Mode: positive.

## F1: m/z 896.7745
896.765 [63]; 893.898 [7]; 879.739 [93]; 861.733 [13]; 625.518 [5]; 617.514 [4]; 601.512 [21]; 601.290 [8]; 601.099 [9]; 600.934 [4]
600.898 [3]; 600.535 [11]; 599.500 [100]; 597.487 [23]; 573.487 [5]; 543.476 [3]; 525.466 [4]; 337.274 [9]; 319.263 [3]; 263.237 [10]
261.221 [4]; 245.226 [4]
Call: Ion formula C57H102NO6+; adduct and structure open. Retention 10.1 min.
Peak assignments: 261.221 C18H29O+; 263.237 C18H31O+; 337.274 C21H37O3+; 573.487 C37H65O4+; 597.487 C39H65O4+; 599.500 C39H67O4+; 600.535 C39H70NO3+; 617.514 C39H69O5+; 625.518 C41H69O4+; 861.733 C57H97O5+ loss of H2O + NH3; 879.739 C57H99O6+ loss of NH3; 896.765 precursor

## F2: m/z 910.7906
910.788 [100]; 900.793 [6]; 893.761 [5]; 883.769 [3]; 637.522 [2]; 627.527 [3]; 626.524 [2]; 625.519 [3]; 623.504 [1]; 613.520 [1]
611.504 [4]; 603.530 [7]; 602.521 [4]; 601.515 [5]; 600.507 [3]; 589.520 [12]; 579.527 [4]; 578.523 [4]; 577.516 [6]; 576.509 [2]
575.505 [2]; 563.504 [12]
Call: Ion formula C58H104NO6+; adduct and structure open. Retention 10.4 min.
Peak assignments: 563.504 C36H67O4+; 575.505 C37H67O4+; 577.516 C37H69O4+; 589.520 C38H69O4+; 601.515 C39H69O4+; 611.504 C40H67O4+; 613.520 C40H69O4+; 623.504 C41H67O4+; 625.519 C41H69O4+; 637.522 C42H69O4+; 883.769 C57H103O6+ loss of HCN; 893.761 C58H101O6+ loss of NH3; 910.788 precursor

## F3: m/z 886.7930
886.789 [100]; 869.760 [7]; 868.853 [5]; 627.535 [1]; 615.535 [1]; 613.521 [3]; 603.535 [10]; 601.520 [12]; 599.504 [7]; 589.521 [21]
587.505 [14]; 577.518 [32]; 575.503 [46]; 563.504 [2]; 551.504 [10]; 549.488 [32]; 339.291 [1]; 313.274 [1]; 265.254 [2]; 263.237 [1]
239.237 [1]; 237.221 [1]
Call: Tentative composition C56H104NO6+. Retention 10.4 min.
Peak assignments: 265.254 C18H33O+; 549.488 C35H65O4+; 551.504 C35H67O4+; 575.503 C37H67O4+; 577.518 C37H69O4+; 587.505 C38H67O4+; 589.521 C38H69O4+; 599.504 C39H67O4+; 601.520 C39H69O4+; 603.535 C39H71O4+; 613.521 C40H69O4+; 869.760 C56H101O6+ loss of NH3; 886.789 precursor

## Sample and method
Sample origin: Mus musculus
Study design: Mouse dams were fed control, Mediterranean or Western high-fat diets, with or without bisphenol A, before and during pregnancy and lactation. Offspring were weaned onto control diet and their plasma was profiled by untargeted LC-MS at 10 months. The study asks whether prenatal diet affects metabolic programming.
Treatment: maternal Mediterranean high-fat diet, no BPA
Material: plasma
Time: 10 months
Project: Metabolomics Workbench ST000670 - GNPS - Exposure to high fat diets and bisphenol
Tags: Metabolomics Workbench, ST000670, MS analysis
